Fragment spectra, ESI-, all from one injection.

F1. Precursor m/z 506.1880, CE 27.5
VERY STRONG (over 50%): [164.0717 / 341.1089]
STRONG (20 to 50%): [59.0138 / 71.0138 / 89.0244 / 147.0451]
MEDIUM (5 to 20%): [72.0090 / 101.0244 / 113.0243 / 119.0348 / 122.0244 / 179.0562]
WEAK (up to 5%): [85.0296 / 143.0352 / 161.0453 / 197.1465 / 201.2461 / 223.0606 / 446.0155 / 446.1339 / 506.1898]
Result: Assigned ions: 341.1089 C12H21O11-, 164.0717 C9H10NO2-, 147.0451 C9H7O2-, 89.0244 C3H5O3-. The ion is best explained as C21H32NO13-.

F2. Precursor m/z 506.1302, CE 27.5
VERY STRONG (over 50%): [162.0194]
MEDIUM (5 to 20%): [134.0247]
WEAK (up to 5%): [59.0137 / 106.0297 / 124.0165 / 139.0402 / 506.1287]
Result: Tentative composition C23H24NO12-. (p = 0.65).

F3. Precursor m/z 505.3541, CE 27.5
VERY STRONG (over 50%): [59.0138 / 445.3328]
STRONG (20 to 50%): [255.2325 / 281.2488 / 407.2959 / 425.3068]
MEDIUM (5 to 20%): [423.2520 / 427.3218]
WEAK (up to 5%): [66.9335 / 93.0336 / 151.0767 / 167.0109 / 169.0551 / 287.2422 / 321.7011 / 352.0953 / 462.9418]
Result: Main product ions: 445.3328 C28H45O4-, 425.3068 C28H41O3-, 59.0138 C2H3O2-. Composition C30H49O6-; not identified further. Class: Steroids and steroid derivatives. (p = 0.97).

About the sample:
Species named by the depositors: Oryza sativa
Instrument: Q Exactive
Dataset: Reference metabolome of Oryza sativa, several tissues, redundant spectra removed
